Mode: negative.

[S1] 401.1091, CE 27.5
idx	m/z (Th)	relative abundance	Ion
1	50.005	0.02
2	57.035	0.02	C3H5O-
3	59.014	0.13	C2H3O2-
4	71.014	0.23	C3H3O2-
5	72.993	0.02
6	73.029	0.02	C3H5O2-
7	75.009	0.31	C2H3O3-
8	85.029	0.09	C4H5O2-
9	87.009	0.09	C3H3O3-
10	89.024	0.04	C3H5O3-
11	90.927	0.02
12	99.009	0.21	C4H3O3-
13	101.025	0.03	C4H5O3-
14	109.923	0.02
15	129.020	0.27	C5H5O4-
16	147.045	0.03	C9H7O2-
17	149.024	0.14	C8H5O3-
18	153.112	0.02
19	159.030	0.02	C6H7O5-
20	164.048	0.35	C9H8O3-•
21	177.040	0.20	C6H9O6-
22	179.072	0.03	C10H11O3-
23	195.051	0.46	C6H11O7-
24	206.059	0.02
25	223.062	0.37	C11H11O5-
26	259.990	0.02
27	265.071	0.04	C13H13O6-
28	374.880	0.02
29	401.109	1.00	precursor
What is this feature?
The ion is C17H21O11-. Class: Organooxygen compounds. Estimated probability 1.00.

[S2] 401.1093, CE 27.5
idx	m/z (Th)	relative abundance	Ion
1	87.009	0.25	C3H3O3-
2	123.009	0.01
3	163.040	0.05	C9H7O3-
4	166.027	0.02
5	176.048	0.07	C10H8O3-•
6	178.064	0.17	C10H10O3-•
7	179.072	0.17	C10H11O3-
8	181.051	0.05	C9H9O4-
9	191.035	0.05	C10H7O4-
10	191.072	0.02	C11H11O3-
11	192.043	0.01
12	193.051	0.05	C10H9O4-
13	194.058	0.05
14	203.036	0.01
15	205.052	0.04	C11H9O4-
16	206.058	0.10	C11H10O4-•
17	207.065	0.01
18	209.082	0.08	C11H13O4-
19	218.059	0.02
20	219.029	0.01	C11H7O5-
21	221.046	0.02	C11H9O5-
22	221.082	0.07	C12H13O4-
23	234.054	0.02
24	235.062	0.01	C12H11O5-
25	236.069	0.02
26	237.075	0.02
27	247.025	0.03
28	247.061	0.02	C13H11O5-
29	249.078	0.03	C13H13O5-
30	262.047	0.09
31	265.072	0.32	C13H13O6-
32	277.072	0.18	C14H13O6-
33	295.084	0.19	C14H15O7-
34	355.106	0.09
35	383.100	0.07	C17H19O10-
36	401.109	1.00	precursor
What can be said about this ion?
The ion is C17H21O11-. Estimated probability 0.98.

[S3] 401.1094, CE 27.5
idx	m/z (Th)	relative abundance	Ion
1	59.014	0.02	C2H3O2-
2	71.014	0.02	C3H3O2-
3	73.029	0.02	C3H5O2-
4	85.029	0.02	C4H5O2-
5	87.009	0.28	C3H3O3-
6	101.025	0.07	C4H5O3-
7	163.040	0.05	C9H7O3-
8	166.027	0.02
9	176.048	0.05	C10H8O3-•
10	178.064	0.16	C10H10O3-•
11	179.071	0.21	C10H11O3-
12	181.050	0.03	C9H9O4-
13	191.036	0.08	C10H7O4-
14	191.072	0.06	C11H11O3-
15	193.051	0.03	C10H9O4-
16	194.059	0.05	C10H10O4-•
17	203.036	0.02	C11H7O4-
18	203.083	0.12
19	205.051	0.03	C11H9O4-
20	206.059	0.08	C11H10O4-•
21	209.082	0.07	C11H13O4-
22	218.058	0.02
23	221.082	0.08	C12H13O4-
24	234.054	0.05	C12H10O5-•
25	237.076	0.03	C12H13O5-
26	247.025	0.02
27	247.061	0.02	C13H11O5-
28	249.077	0.06	C13H13O5-
29	262.048	0.09	C13H10O6-•
30	265.072	0.34	C13H13O6-
31	275.104	0.02
32	277.072	0.19	C14H13O6-
33	295.083	0.18	C14H15O7-
34	355.104	0.12	C16H19O9-
35	383.100	0.07	C17H19O10-
36	401.109	1.00	precursor
Which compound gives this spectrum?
The ion is C17H21O11-. Estimated probability 0.98.

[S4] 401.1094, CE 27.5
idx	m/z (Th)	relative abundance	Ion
1	57.034	0.05	C3H5O-
2	59.014	0.12	C2H3O2-
3	69.050	0.01
4	71.014	0.22	C3H3O2-
5	72.993	0.02	C2HO3-
6	75.009	0.28	C2H3O3-
7	85.030	0.10	C4H5O2-
8	87.009	0.08	C3H3O3-
9	89.024	0.06	C3H5O3-
10	99.009	0.29	C4H3O3-
11	113.024	0.02	C5H5O3-
12	129.020	0.26	C5H5O4-
13	131.035	0.02	C5H7O4-
14	149.025	0.14	C8H5O3-
15	159.031	0.02	C6H7O5-
16	164.048	0.42	C9H8O3-•
17	173.159	0.01
18	177.040	0.24	C6H9O6-
19	179.071	0.03	C10H11O3-
20	195.051	0.40	C6H11O7-
21	205.050	0.06	C11H9O4-
22	206.057	0.02
23	223.062	0.39	C11H11O5-
24	265.071	0.06	C13H13O6-
25	401.109	1.00	precursor
What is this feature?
The ion is C17H21O11-. Class: Organooxygen compounds. Estimated probability 1.00.

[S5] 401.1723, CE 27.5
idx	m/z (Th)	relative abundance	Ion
1	194.082	1.00	C10H12NO3-
2	401.172	0.58	precursor
Which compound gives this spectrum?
The ion is C21H25N2O6-. Estimated probability 0.93.

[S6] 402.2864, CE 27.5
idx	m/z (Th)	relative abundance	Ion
1	58.030	0.01	C2H4NO-
2	61.988	0.03
3	74.025	0.02	C2H4NO2-
4	114.056	0.02	C5H8NO2-
5	130.051	0.01	C5H8NO3-
6	189.966	0.01
7	225.223	0.23	C15H29O-
8	253.216	0.02
9	255.234	0.18	C16H31O2-
10	276.269	0.02	C19H34N-
11	356.281	0.10	C20H38NO4-
12	358.294	0.03
13	374.290	0.03	C20H40NO5-
14	402.286	1.00	precursor
What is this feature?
The ion is C21H40NO6-. Estimated probability 0.94.

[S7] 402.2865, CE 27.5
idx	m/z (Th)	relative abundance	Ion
1	59.014	0.02	C2H3O2-
2	61.988	0.02
3	73.029	0.19	C3H5O2-
4	74.025	0.15	C2H4NO2-
5	78.959	0.01
6	100.041	0.06	C4H6NO2-
7	106.007	0.01
8	114.067	0.02
9	118.051	0.08	C4H8NO3-
10	130.051	0.02	C5H8NO3-
11	223.207	0.06	C15H27O-
12	253.217	0.09	C16H29O2-
13	354.267	0.03	C20H36NO4-
14	372.277	0.23	C20H38NO5-
15	402.287	1.00	precursor
What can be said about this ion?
The ion is C21H40NO6-. Estimated probability 1.00.

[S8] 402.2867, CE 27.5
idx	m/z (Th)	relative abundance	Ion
1	59.014	0.05	C2H3O2-
2	60.045	0.01
3	70.030	0.05	C3H4NO-
4	72.009	0.02	C2H2NO2-
5	72.045	0.01
6	73.030	0.04	C3H5O2-
7	74.025	0.09	C2H4NO2-
8	75.009	0.18	C2H3O3-
9	85.029	0.01
10	88.040	0.04	C3H6NO2-
11	100.040	0.13	C4H6NO2-
12	102.056	0.01
13	104.035	0.02	C3H6NO3-
14	105.019	0.16	C3H5O4-
15	112.040	0.01
16	116.035	0.04	C4H6NO3-
17	118.051	0.35	C4H8NO3-
18	130.051	0.21	C5H8NO3-
19	148.061	0.05	C5H10NO4-
20	160.062	0.01	C6H10NO4-
21	223.207	0.02	C15H27O-
22	253.217	0.07	C16H29O2-
23	265.217	0.06	C17H29O2-
24	306.246	0.01
25	372.276	0.06	C20H38NO5-
26	402.287	1.00	precursor
Identity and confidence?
The ion is C21H40NO6-. Estimated probability 0.97.

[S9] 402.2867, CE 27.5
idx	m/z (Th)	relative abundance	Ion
1	59.014	0.05	C2H3O2-
2	60.045	0.01
3	70.030	0.05	C3H4NO-
4	72.009	0.02	C2H2NO2-
5	72.045	0.01
6	73.030	0.04	C3H5O2-
7	74.025	0.09	C2H4NO2-
8	75.009	0.18	C2H3O3-
9	85.029	0.01
10	88.040	0.04	C3H6NO2-
11	100.040	0.13	C4H6NO2-
12	102.056	0.01
13	104.035	0.02	C3H6NO3-
14	105.019	0.16	C3H5O4-
15	112.040	0.01
16	116.035	0.04	C4H6NO3-
17	118.051	0.35	C4H8NO3-
18	130.051	0.21	C5H8NO3-
19	148.061	0.05	C5H10NO4-
20	160.062	0.01	C6H10NO4-
21	223.207	0.02	C15H27O-
22	253.217	0.07	C16H29O2-
23	265.217	0.06	C17H29O2-
24	306.246	0.01
25	372.276	0.06	C20H38NO5-
26	402.287	1.00	precursor
Identity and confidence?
The ion is C21H40NO6-. Estimated probability 0.97.

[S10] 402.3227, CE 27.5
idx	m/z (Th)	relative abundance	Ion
1	59.014	1.00	C2H3O2-
2	342.302	0.08	C20H40NO3-
Annotation?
The ion is C22H44NO5-. Estimated probability 0.93.

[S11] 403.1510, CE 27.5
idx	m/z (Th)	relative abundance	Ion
1	59.014	0.09	C2H3O2-
2	89.024	0.04	C3H5O3-
3	109.029	0.59	C6H5O2-
4	134.024	0.06	C7H4NO2-
5	153.019	0.98	C7H5O4-
6	166.027	0.05
7	181.051	0.11	C9H9O4-
8	219.114	0.25	C12H15N2O2-
9	249.124	0.82	C13H17N2O3-
10	267.134	0.12	C13H19N2O4-
11	403.152	1.00	precursor
Best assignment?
The ion is C20H23N2O7-. Class: Benzene and substituted derivatives. Estimated probability 0.98.

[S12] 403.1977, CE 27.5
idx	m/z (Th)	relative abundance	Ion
1	59.014	0.32	C2H3O2-
2	71.014	0.22	C3H3O2-
3	73.029	0.04
4	85.029	0.08	C4H5O2-
5	87.009	0.04
6	89.024	0.11	C3H5O3-
7	101.024	0.11	C4H5O3-
8	113.024	0.07	C5H5O3-
9	205.123	0.07	C13H17O2-
10	223.134	0.06	C13H19O3-
11	241.145	0.07	C13H21O4-
12	385.187	1.00	C19H29O8-
13	403.194	0.09	precursor
Identity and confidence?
C19H31O9-; most likely C19H32O9 as [M-H]-. No structure assigned. Estimated probability 0.99.
Structure candidates for C19H32O9 [M-H]-, most likely first: CC(O)C=C=C1C(C)(C)CC(O)C(OC2OC(CO)C(O)C(O)C2O)C1(C)O 0.10 | Breyniaionoside A, CC1CC(=O)CC(C)(C)C1(O)C=CC(CO)OC1OC(CO)C(O)C(O)C1O 0.05 | Lauroside B, CC(C=CC1(O)C(CO)CC(=O)CC1(C)C)OC1OC(CO)C(O)C(O)C1O 0.03 | not listed 0.82

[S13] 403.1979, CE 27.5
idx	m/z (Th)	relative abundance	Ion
1	59.014	0.52	C2H3O2-
2	71.014	0.16	C3H3O2-
3	73.029	0.47	C3H5O2-
4	83.014	0.06	C4H3O2-
5	83.050	0.05	C5H7O-
6	89.024	0.08	C3H5O3-
7	101.024	0.29	C4H5O3-
8	113.024	0.07	C5H5O3-
9	119.035	0.02
10	137.133	0.02
11	161.046	0.04	C6H9O5-
12	181.123	0.02
13	222.053	0.02
14	361.186	0.02
15	403.197	1.00	precursor
What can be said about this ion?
The ion is C19H31O9-. Estimated probability 1.00.

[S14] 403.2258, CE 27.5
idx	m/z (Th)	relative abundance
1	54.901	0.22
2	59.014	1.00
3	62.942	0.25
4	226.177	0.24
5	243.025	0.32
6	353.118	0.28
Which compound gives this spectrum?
Unassigned.

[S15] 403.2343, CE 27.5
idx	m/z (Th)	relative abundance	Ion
1	59.014	0.03
2	78.959	0.05
3	97.066	0.07	C6H9O-
4	123.081	0.03
5	125.097	1.00	C8H13O-
6	139.113	0.07	C9H15O-
7	157.123	0.15	C9H17O2-
8	159.103	0.86	C8H15O3-
9	169.087	0.07	C9H13O3-
10	171.103	0.26	C9H15O3-
11	187.098	0.54	C9H15O4-
12	211.134	0.10	C12H19O3-
13	215.129	0.08	C11H19O4-
14	229.144	0.11	C12H21O4-
15	243.124	0.08	C12H19O5-
16	261.135	0.12	C12H21O6-
17	293.213	0.07	C18H29O3-
18	311.223	0.07	C18H31O4-
19	329.235	0.11
20	403.233	0.67	precursor
Best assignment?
Best ion formula, uncertain: C20H35O8-. Estimated probability 0.61.

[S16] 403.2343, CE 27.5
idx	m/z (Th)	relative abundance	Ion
1	59.014	0.04	C2H3O2-
2	61.988	0.04
3	87.009	1.00	C3H3O3-
4	139.113	0.04
5	157.123	0.05	C9H17O2-
6	171.103	0.11	C9H15O3-
7	211.135	0.04	C12H19O3-
8	229.145	0.04
9	241.181	0.11	C14H25O3-
10	329.235	0.07	C18H33O5-
11	403.233	0.22	precursor
Which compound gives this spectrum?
The ion is C20H35O8-. Estimated probability 0.93.

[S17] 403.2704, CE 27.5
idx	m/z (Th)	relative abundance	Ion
1	75.009	0.11	C2H3O3-
2	99.009	0.05	C4H3O3-
3	129.019	0.06	C5H5O4-
4	147.030	0.08	C5H7O5-
5	255.233	1.00	C16H31O2-
6	403.270	0.52	precursor
Annotation?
The ion is C21H39O7-. Class: Fatty Acyls. Estimated probability 1.00.

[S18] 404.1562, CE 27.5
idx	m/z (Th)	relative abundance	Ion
1	59.014	1.00	C2H3O2-
2	71.014	0.33	C3H3O2-
3	89.024	0.17	C3H5O3-
4	101.024	0.21	C4H5O3-
5	117.844	0.14
6	161.045	0.16	C6H9O5-
7	161.998	0.14
8	263.115	0.23	C11H19O7-
9	274.289	0.14
10	318.271	0.16
Annotation?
Best ion formula, uncertain: C17H26NO10-. Estimated probability 0.78.

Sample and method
Study organism: Coptis chinensis
Instrument: Q Exactive
Title: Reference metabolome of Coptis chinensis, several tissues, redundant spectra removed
